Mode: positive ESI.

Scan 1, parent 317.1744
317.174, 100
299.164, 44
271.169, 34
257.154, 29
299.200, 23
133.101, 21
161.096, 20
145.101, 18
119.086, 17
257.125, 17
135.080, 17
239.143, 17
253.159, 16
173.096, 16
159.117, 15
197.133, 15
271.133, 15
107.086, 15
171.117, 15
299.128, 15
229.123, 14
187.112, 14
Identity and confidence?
Ion formula C19H25O4+; adduct and structure open. RT 8.5 min.
Peak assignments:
  317.174 precursor
  299.164 C19H23O3+ (H2O lost)
  271.169 C18H23O2+ (CH2O2 lost)
  271.133 C17H19O3+ (C2H6O lost)
  257.154 C17H21O2+ (C2H4O2 lost)
  253.159 C18H21O+ (CH2O2 + H2O lost)
  239.143 C17H19O+ (C2H6O3 lost)
  229.123 C15H17O2+ (C4H8O2 lost)
  197.133 C15H17+
  187.112 C13H15O+
  171.117 C13H15+
  159.117 C12H15+
  119.086 C9H11+
  107.086 C8H11+

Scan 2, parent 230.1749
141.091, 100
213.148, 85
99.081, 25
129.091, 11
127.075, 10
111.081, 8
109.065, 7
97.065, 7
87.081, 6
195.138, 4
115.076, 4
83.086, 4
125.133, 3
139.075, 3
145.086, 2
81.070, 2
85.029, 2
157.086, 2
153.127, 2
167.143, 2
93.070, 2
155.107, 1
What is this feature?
Ion C12H24NO3+, likely [M+NH4]+ of C12H20O3; structure open. RT 8.4 min.
Peak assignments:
  213.148 C12H21O3+ (NH3 lost)
  195.138 C12H19O2+ (H2O + NH3 lost)
  141.091 C8H13O2+ (C4H11NO lost)
  129.091 C7H13O2+
  127.075 C7H11O2+
  111.081 C7H11O+
  109.065 C7H9O+
  99.081 C6H11O+
  97.065 C6H9O+
  87.081 C5H11O+

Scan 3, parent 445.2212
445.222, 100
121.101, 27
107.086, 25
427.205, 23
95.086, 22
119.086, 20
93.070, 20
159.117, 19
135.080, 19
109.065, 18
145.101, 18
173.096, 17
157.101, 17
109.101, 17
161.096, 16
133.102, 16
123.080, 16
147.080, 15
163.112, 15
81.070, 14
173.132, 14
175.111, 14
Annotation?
Ion formula C25H33O7+; adduct and structure open. RT 8.5 min.
Peak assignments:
  445.222 precursor
  175.111 C12H15O+
  173.132 C13H17+
  163.112 C11H15O+
  159.117 C12H15+
  157.101 C12H13+
  147.080 C10H11O+
  119.086 C9H11+
  109.101 C8H13+
  109.065 C7H9O+
  107.086 C8H11+
  95.086 C7H11+
  93.070 C7H9+
  81.070 C6H9+

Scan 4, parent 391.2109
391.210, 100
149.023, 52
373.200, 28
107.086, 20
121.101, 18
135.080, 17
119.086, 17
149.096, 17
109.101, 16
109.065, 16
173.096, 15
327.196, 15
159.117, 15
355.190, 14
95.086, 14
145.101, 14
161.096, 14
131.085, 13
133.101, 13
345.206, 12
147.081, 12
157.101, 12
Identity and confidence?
Ion formula C22H31O6+; adduct and structure open. RT 8.8 min.
Peak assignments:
  391.210 precursor
  373.200 C22H29O5+ (H2O lost)
  355.190 C22H27O4+ (2 H2O lost)
  345.206 C21H29O4+ (CH2O2 lost)
  327.196 C21H27O3+ (CH2O2 + H2O lost)
  159.117 C12H15+
  157.101 C12H13+
  149.096 C10H13O+
  149.023 C8H5O3+
  147.081 C10H11O+
  131.085 C10H11+
  119.086 C9H11+
  109.101 C8H13+
  109.065 C7H9O+
  107.086 C8H11+
  95.086 C7H11+

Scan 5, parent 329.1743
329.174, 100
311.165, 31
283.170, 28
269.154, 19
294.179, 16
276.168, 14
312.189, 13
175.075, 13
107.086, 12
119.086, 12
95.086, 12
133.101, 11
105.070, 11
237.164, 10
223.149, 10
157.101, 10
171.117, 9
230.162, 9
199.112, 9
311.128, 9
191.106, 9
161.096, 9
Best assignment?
Ion formula C20H25O4+; adduct and structure open. RT 8.8 min.
Peak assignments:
  329.174 precursor
  311.165 C20H23O3+ (H2O lost)
  283.170 C19H23O2+ (CH2O2 lost)
  269.154 C18H21O2+ (C2H4O2 lost)
  237.164 C18H21+ (C2H4O4 lost)
  223.149 C17H19+
  199.112 C14H15O+
  191.106 C12H15O2+
  175.075 C11H11O2+
  171.117 C13H15+
  157.101 C12H13+
  119.086 C9H11+
  107.086 C8H11+
  105.070 C8H9+
  95.086 C7H11+

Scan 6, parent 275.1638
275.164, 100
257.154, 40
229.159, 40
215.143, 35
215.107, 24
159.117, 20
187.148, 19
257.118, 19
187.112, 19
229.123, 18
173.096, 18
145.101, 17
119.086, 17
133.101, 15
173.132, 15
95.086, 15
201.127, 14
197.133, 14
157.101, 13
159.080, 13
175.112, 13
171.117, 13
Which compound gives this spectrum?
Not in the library, but it fragments like parthenolide (C=C1C(=O)OC2C1CCC(C)=CCCC1(C)OC21) offset by +26.0157 = +C2H2. 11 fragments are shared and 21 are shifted. Ion C17H23O3+, neutral C17H22O3. The formula is firmer than the structure. RT 8.9 min.
Peak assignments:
  275.164 precursor
  257.154 C17H21O2+ (H2O lost)
  229.159 C16H21O+ (CH2O2 lost)
  229.123 C15H17O2+ (C2H6O lost)
  215.143 C15H19O+ (C2H4O2 lost)
  215.107 C14H15O2+ (C3H8O lost)
  201.127 C14H17O+ (C3H6O2 lost)
  197.133 C15H17+ (C2H6O3 lost)
  187.148 C14H19+ (C3H4O3 lost)
  187.112 C13H15O+ (C4H8O2 lost)
  175.112 C12H15O+
  173.132 C13H17+
  171.117 C13H15+
  159.117 C12H15+
  159.080 C11H11O+
  157.101 C12H13+
  119.086 C9H11+
  95.086 C7H11+

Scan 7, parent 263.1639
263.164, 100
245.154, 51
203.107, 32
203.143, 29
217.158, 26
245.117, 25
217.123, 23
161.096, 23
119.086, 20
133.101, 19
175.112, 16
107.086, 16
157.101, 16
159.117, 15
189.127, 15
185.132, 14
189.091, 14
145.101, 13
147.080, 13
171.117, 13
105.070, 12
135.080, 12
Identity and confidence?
Level 3: related to the [M+H]+ ion of parthenolide, C=C1C(=O)OC2C1CCC(C)=CCCC1(C)OC21, with +CH2 (+14.0157 Da). 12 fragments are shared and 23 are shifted. Formula C16H22O3, [M+H]+. The scaffold is a hypothesis. RT 8.5 min.
Peak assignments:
  263.164 precursor
  245.154 C16H21O2+ (H2O lost)
  217.158 C15H21O+ (CH2O2 lost)
  217.123 C14H17O2+ (C2H6O lost)
  203.143 C14H19O+ (C2H4O2 lost)
  203.107 C13H15O2+ (C3H8O lost)
  189.127 C13H17O+ (C3H6O2 lost)
  189.091 C12H13O2+ (C4H10O lost)
  185.132 C14H17+ (C2H6O3 lost)
  175.112 C12H15O+ (C4H8O2 lost)
  171.117 C13H15+ (C3H8O3 lost)
  159.117 C12H15+
  157.101 C12H13+
  147.080 C10H11O+
  119.086 C9H11+
  107.086 C8H11+
  105.070 C8H9+

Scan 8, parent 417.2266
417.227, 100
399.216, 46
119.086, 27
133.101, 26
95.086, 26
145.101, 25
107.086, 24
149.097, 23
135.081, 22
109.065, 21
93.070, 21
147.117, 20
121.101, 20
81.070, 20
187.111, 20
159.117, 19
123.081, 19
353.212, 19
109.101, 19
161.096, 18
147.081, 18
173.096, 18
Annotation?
Ion formula C24H33O6+; adduct and structure open. RT 8.7 min.
Peak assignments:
  417.227 precursor
  399.216 C24H31O5+ (H2O lost)
  353.212 C23H29O3+ (CH2O2 + H2O lost)
  187.111 C13H15O+
  159.117 C12H15+
  149.097 C10H13O+
  147.117 C11H15+
  147.081 C10H11O+
  119.086 C9H11+
  109.101 C8H13+
  109.065 C7H9O+
  107.086 C8H11+
  95.086 C7H11+
  93.070 C7H9+
  81.070 C6H9+

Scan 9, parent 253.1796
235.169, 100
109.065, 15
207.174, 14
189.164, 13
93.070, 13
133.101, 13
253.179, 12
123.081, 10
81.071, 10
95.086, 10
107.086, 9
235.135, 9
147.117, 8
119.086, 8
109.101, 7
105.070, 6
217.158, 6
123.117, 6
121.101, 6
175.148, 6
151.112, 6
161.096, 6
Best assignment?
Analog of parthenolide (C=C1C(=O)OC2C1CCC(C)=CCCC1(C)OC21); mass difference +4.0313, +H4. (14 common, 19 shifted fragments) That gives C15H24O3 ([M+H]+). Likely change: four more hydrogens. The scaffold is a hypothesis. RT 8.6 min.
Peak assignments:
  253.179 precursor
  235.169 C15H23O2+ (H2O lost)
  217.158 C15H21O+ (2 H2O lost)
  207.174 C14H23O+ (CH2O2 lost)
  189.164 C14H21+ (CH2O2 + H2O lost)
  175.148 C13H19+ (C2H6O3 lost)
  151.112 C10H15O+
  147.117 C11H15+
  123.117 C9H15+
  119.086 C9H11+
  109.101 C8H13+
  109.065 C7H9O+
  107.086 C8H11+
  105.070 C8H9+
  95.086 C7H11+
  93.070 C7H9+

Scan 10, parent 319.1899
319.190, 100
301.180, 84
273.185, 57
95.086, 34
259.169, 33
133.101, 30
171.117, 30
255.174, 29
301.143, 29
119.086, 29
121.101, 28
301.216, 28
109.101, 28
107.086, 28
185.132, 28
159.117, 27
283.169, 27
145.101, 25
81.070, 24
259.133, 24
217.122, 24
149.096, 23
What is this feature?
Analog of parthenolide (C=C1C(=O)OC2C1CCC(C)=CCCC1(C)OC21); mass difference +70.0419, +C4H6O. (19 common, 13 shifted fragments) Likely C19H26O4, observed as [M+H]+. The scaffold is a hypothesis. RT 9.1 min.
Peak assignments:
  319.190 precursor
  301.180 C19H25O3+ (H2O lost)
  283.169 C19H23O2+ (2 H2O lost)
  273.185 C18H25O2+ (CH2O2 lost)
  259.169 C17H23O2+ (C2H4O2 lost)
  259.133 C16H19O3+ (C3H8O lost)
  255.174 C18H23O+ (CH2O2 + H2O lost)
  217.122 C14H17O2+
  185.132 C14H17+
  171.117 C13H15+
  159.117 C12H15+
  149.096 C10H13O+
  119.086 C9H11+
  109.101 C8H13+
  107.086 C8H11+
  95.086 C7H11+
  81.070 C6H9+

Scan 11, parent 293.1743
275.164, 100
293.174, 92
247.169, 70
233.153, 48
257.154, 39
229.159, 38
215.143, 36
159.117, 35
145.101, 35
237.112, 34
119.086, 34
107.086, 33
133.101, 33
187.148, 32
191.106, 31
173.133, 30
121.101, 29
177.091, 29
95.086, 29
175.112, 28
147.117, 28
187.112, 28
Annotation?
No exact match. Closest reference: parthenolide, C=C1C(=O)OC2C1CCC(C)=CCCC1(C)OC21 ([M+H]+ 249.1485), shifted by +44.0262 (+C2H4O). 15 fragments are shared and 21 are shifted. Ion C17H25O4+, neutral C17H24O4. The link is tentative. RT 8.8 min.
Peak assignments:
  293.174 precursor
  275.164 C17H23O3+ (H2O lost)
  257.154 C17H21O2+ (2 H2O lost)
  247.169 C16H23O2+ (CH2O2 lost)
  233.153 C15H21O2+ (C2H4O2 lost)
  229.159 C16H21O+ (CH2O2 + H2O lost)
  215.143 C15H19O+ (C2H6O3 lost)
  191.106 C12H15O2+
  187.148 C14H19+
  187.112 C13H15O+
  177.091 C11H13O2+
  175.112 C12H15O+
  159.117 C12H15+
  147.117 C11H15+
  119.086 C9H11+
  107.086 C8H11+
  95.086 C7H11+

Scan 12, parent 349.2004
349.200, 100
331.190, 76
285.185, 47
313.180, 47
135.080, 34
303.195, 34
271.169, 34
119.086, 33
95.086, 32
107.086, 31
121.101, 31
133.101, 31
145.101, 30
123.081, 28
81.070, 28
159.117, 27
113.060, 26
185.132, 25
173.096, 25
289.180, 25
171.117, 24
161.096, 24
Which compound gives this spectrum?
Level 3: related to the [M+H]+ ion of 3,8,12,16-tetramethyl-7,18-dioxatricyclo[13.3.0.06,8]octadeca-2,11,15-trien-17-one, CC1=CCCC2(C)OC2CCC(C)=CC2OC(=O)C(C)=C2CC1, with +O2 (+31.9898 Da). (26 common, 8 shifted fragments) Likely C20H28O5, observed as [M+H]+. The link is tentative. RT 8.6 min.
Peak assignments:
  349.200 precursor
  331.190 C20H27O4+ (H2O lost)
  313.180 C20H25O3+ (2 H2O lost)
  303.195 C19H27O3+ (CH2O2 lost)
  289.180 C18H25O3+ (C2H4O2 lost)
  285.185 C19H25O2+ (CH2O2 + H2O lost)
  185.132 C14H17+
  171.117 C13H15+
  159.117 C12H15+
  119.086 C9H11+
  113.060 C6H9O2+
  107.086 C8H11+
  95.086 C7H11+
  81.070 C6H9+

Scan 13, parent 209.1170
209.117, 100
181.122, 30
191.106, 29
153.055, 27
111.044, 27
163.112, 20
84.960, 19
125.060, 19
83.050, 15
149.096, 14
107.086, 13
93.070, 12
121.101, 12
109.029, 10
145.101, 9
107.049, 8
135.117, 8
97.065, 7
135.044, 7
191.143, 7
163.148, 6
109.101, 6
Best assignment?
Ion formula C12H17O3+; adduct and structure open. RT 9.2 min.
Peak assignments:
  209.117 precursor
  191.106 C12H15O2+ (H2O lost)
  181.122 C11H17O2+ (CO lost)
  163.112 C11H15O+ (CH2O2 lost)
  153.055 C8H9O3+ (C4H8 lost)
  149.096 C10H13O+ (C2H4O2 lost)
  135.117 C10H15+ (C2H2O3 lost)
  135.044 C8H7O2+ (C4H10O lost)
  125.060 C7H9O2+ (C5H8O lost)
  111.044 C6H7O2+ (C6H10O lost)
  109.101 C8H13+
  109.029 C6H5O2+
  107.086 C8H11+
  107.049 C7H7O+
  97.065 C6H9O+
  93.070 C7H9+
  83.050 C5H7O+

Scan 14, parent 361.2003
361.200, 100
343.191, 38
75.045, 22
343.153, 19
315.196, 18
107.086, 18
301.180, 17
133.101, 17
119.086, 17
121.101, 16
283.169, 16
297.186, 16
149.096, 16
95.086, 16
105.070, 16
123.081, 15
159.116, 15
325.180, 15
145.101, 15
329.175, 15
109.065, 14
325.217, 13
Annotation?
Ion formula C21H29O5+; adduct and structure open. RT 9.0 min.
Peak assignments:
  361.200 precursor
  343.191 C21H27O4+ (H2O lost)
  329.175 C20H25O4+ (CH4O lost)
  325.180 C21H25O3+ (2 H2O lost)
  315.196 C20H27O3+ (CH2O2 lost)
  301.180 C19H25O3+ (C2H4O2 lost)
  297.186 C20H25O2+ (CH2O2 + H2O lost)
  283.169 C19H23O2+ (C2H6O3 lost)
  159.116 C12H15+
  149.096 C10H13O+
  119.086 C9H11+
  109.065 C7H9O+
  107.086 C8H11+
  105.070 C8H9+
  95.086 C7H11+
  75.045 C3H7O2+

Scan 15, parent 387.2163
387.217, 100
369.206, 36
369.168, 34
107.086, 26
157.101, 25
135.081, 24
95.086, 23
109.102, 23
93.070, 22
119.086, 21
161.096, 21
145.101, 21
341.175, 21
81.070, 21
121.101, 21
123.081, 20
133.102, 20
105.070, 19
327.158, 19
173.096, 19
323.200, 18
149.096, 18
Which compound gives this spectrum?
Ion formula C23H31O5+; adduct and structure open. RT 8.7 min.
Chance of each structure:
  CC1(C)C(=O)C(O)CC2C1=CC(O)C1C2(C)C(=O)CC2(C)C(C=O)C(O)CC12C as [M+H-H2O]+ 0.08
  CC1CC2C(C(=O)CC3(C)C2CC(C)C3C(=O)C(=O)O)C2(C)CCC(=O)C=C12 as [M+H]+ 0.06
  CC1(C)C(=O)C(O)CC2C1=CCC1C2(C)C(=O)CC2(C)C(C=O)C(=O)CC12C as [M+H]+ (in silico) 0.04
  something else 0.82
Peak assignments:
  387.217 precursor
  369.206 C23H29O4+ (H2O lost)
  341.175 C21H25O4+ (C2H6O lost)
  323.200 C22H27O2+ (CH2O2 + H2O lost)
  157.101 C12H13+
  149.096 C10H13O+
  119.086 C9H11+
  109.102 C8H13+
  107.086 C8H11+
  105.070 C8H9+
  95.086 C7H11+
  93.070 C7H9+
  81.070 C6H9+

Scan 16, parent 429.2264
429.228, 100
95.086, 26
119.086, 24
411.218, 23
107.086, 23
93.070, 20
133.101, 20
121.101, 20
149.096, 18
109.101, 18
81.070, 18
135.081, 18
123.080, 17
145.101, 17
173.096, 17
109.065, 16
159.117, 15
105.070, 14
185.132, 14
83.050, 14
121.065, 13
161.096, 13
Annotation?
Ion formula C25H33O6+; adduct and structure open. RT 8.5 min.
Peak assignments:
  429.228 precursor
  411.218 C25H31O5+ (H2O lost)
  185.132 C14H17+
  159.117 C12H15+
  149.096 C10H13O+
  121.065 C8H9O+
  119.086 C9H11+
  109.101 C8H13+
  109.065 C7H9O+
  107.086 C8H11+
  105.070 C8H9+
  95.086 C7H11+
  93.070 C7H9+
  83.050 C5H7O+
  81.070 C6H9+

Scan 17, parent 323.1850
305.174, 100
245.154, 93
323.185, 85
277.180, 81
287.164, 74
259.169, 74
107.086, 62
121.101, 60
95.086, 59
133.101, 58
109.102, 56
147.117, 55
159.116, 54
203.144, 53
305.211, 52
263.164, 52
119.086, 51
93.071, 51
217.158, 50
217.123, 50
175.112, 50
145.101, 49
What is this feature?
Ion C18H27O5+, likely [M+H]+ of C18H26O5; structure open. RT 8.7 min.
Peak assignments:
  323.185 precursor
  305.174 C18H25O4+ (H2O lost)
  287.164 C18H23O3+ (2 H2O lost)
  277.180 C17H25O3+ (CH2O2 lost)
  263.164 C16H23O3+ (C2H4O2 lost)
  259.169 C17H23O2+ (CH2O2 + H2O lost)
  245.154 C16H21O2+ (C2H6O3 lost)
  217.158 C15H21O+
  217.123 C14H17O2+
  203.144 C14H19O+
  175.112 C12H15O+
  159.116 C12H15+
  147.117 C11H15+
  119.086 C9H11+
  109.102 C8H13+
  107.086 C8H11+
  95.086 C7H11+
  93.071 C7H9+

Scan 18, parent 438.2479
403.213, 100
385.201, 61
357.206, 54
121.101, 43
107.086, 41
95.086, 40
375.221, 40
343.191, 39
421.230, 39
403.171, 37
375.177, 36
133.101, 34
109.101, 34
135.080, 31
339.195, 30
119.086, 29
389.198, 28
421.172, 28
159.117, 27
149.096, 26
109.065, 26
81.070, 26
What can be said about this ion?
Ion C23H36NO7+, likely [M+NH4]+ of C23H32O7; structure open. RT 8.5 min.
Peak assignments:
  403.213 C23H31O6+ (H2O + NH3 lost)
  385.201 C23H29O5+ (2 H2O + NH3 lost)
  357.206 C22H29O4+ (CH7NO3 lost)
  343.191 C21H27O4+ (C2H9NO3 lost)
  339.195 C22H27O3+ (CH9NO4 lost)
  159.117 C12H15+
  149.096 C10H13O+
  119.086 C9H11+
  109.101 C8H13+
  109.065 C7H9O+
  107.086 C8H11+
  95.086 C7H11+
  81.070 C6H9+

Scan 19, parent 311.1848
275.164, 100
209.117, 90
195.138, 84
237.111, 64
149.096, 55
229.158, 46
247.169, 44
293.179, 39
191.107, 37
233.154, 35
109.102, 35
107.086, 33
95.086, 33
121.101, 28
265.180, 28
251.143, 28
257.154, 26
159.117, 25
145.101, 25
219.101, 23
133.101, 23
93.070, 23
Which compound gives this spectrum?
Ion formula C17H27O5+; adduct and structure open. RT 8.9 min.
Peak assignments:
  275.164 C17H23O3+ (2 H2O lost)
  265.180 C16H25O3+ (CH2O2 lost)
  257.154 C17H21O2+ (3 H2O lost)
  247.169 C16H23O2+ (CH2O2 + H2O lost)
  233.154 C15H21O2+ (C2H6O3 lost)
  229.158 C16H21O+ (CH6O4 lost)
  209.117 C12H17O3+
  195.138 C12H19O2+
  191.107 C12H15O2+
  159.117 C12H15+
  149.096 C10H13O+
  109.102 C8H13+
  107.086 C8H11+
  95.086 C7H11+
  93.070 C7H9+

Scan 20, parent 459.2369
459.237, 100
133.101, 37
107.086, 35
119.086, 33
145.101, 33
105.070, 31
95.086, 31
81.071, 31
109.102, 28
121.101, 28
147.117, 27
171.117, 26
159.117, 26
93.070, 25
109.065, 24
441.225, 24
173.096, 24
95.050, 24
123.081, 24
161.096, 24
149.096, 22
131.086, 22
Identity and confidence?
Ion formula C26H35O7+; adduct and structure open. RT 9.0 min.
Peak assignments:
  459.237 precursor
  171.117 C13H15+
  159.117 C12H15+
  149.096 C10H13O+
  147.117 C11H15+
  131.086 C10H11+
  119.086 C9H11+
  109.102 C8H13+
  109.065 C7H9O+
  107.086 C8H11+
  105.070 C8H9+
  95.086 C7H11+
  95.050 C6H7O+
  93.070 C7H9+
  81.071 C6H9+

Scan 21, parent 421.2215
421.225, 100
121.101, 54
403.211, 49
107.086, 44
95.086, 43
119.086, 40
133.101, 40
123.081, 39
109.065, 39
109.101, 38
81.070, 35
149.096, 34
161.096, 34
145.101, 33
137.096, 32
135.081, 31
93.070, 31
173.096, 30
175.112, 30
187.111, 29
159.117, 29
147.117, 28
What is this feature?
Ion formula C23H33O7+; adduct and structure open. RT 8.4 min.
Peak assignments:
  421.225 precursor
  403.211 C23H31O6+ (H2O lost)
  187.111 C13H15O+
  175.112 C12H15O+
  159.117 C12H15+
  149.096 C10H13O+
  147.117 C11H15+
  137.096 C9H13O+
  119.086 C9H11+
  109.101 C8H13+
  109.065 C7H9O+
  107.086 C8H11+
  95.086 C7H11+
  93.070 C7H9+
  81.070 C6H9+

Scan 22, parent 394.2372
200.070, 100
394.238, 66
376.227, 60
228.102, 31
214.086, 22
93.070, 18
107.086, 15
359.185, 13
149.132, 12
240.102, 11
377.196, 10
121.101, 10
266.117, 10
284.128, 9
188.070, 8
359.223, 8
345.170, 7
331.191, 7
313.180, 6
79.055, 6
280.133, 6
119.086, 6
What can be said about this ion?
Ion formula C25H32NO3+; adduct and structure open. RT 9.0 min.
Peak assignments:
  394.238 precursor
  376.227 C25H30NO2+ (H2O lost)
  313.180 C20H25O3+ (C5H7N lost)
  284.128 C17H18NO3+
  280.133 C18H18NO2+
  266.117 C17H16NO2+
  240.102 C15H14NO2+
  228.102 C14H14NO2+
  214.086 C13H12NO2+
  200.070 C12H10NO2+
  188.070 C11H10NO2+
  149.132 C11H17+
  119.086 C9H11+
  107.086 C8H11+
  93.070 C7H9+
  79.055 C6H7+

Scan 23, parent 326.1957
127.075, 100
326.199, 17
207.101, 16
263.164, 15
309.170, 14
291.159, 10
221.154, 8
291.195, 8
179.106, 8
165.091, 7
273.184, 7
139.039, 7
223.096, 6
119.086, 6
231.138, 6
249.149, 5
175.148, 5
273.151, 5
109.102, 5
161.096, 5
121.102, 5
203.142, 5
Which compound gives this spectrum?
Ion C17H28NO5+, likely [M+NH4]+ of C17H24O5; structure open. RT 9.1 min.
Peak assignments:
  326.199 precursor
  309.170 C17H25O5+ (NH3 lost)
  291.159 C17H23O4+ (H2O + NH3 lost)
  263.164 C16H23O3+ (CH5NO2 lost)
  249.149 C15H21O3+ (C2H7NO2 lost)
  231.138 C15H19O2+ (C2H9NO3 lost)
  223.096 C12H15O4+
  221.154 C14H21O2+
  207.101 C12H15O3+
  203.142 C14H19O+
  179.106 C11H15O2+
  175.148 C13H19+
  165.091 C10H13O2+
  139.039 C7H7O3+
  127.075 C7H11O2+
  119.086 C9H11+
  109.102 C8H13+

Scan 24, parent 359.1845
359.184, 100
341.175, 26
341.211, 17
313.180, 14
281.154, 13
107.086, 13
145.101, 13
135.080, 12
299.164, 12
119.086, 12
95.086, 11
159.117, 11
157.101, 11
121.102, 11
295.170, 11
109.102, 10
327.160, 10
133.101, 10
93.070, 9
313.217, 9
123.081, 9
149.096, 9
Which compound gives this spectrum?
Ion formula C21H27O5+; adduct and structure open. RT 8.9 min.
Peak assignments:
  359.184 precursor
  341.175 C21H25O4+ (H2O lost)
  327.160 C20H23O4+ (CH4O lost)
  313.180 C20H25O3+ (CH2O2 lost)
  299.164 C19H23O3+ (C2H4O2 lost)
  295.170 C20H23O2+ (CH2O2 + H2O lost)
  281.154 C19H21O2+ (C2H6O3 lost)
  159.117 C12H15+
  157.101 C12H13+
  149.096 C10H13O+
  119.086 C9H11+
  109.102 C8H13+
  107.086 C8H11+
  95.086 C7H11+
  93.070 C7H9+

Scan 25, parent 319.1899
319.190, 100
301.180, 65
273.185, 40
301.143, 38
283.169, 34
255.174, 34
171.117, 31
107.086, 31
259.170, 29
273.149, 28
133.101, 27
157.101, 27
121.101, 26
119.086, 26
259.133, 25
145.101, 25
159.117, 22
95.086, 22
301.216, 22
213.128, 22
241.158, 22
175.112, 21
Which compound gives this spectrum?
Ion formula C19H27O4+; adduct and structure open. RT 8.5 min.
Peak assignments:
  319.190 precursor
  301.180 C19H25O3+ (H2O lost)
  283.169 C19H23O2+ (2 H2O lost)
  273.185 C18H25O2+ (CH2O2 lost)
  273.149 C17H21O3+ (C2H6O lost)
  259.170 C17H23O2+ (C2H4O2 lost)
  259.133 C16H19O3+ (C3H8O lost)
  255.174 C18H23O+ (CH2O2 + H2O lost)
  241.158 C17H21O+ (C2H6O3 lost)
  213.128 C15H17O+
  175.112 C12H15O+
  171.117 C13H15+
  159.117 C12H15+
  157.101 C12H13+
  119.086 C9H11+
  107.086 C8H11+
  95.086 C7H11+

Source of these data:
Source given for the study: environmental samples
MS platform: Q Exactive
Preparation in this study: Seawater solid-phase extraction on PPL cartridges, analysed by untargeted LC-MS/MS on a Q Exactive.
Extract: PPL solid-phase extraction
Material: coastal sea water DOM
Title: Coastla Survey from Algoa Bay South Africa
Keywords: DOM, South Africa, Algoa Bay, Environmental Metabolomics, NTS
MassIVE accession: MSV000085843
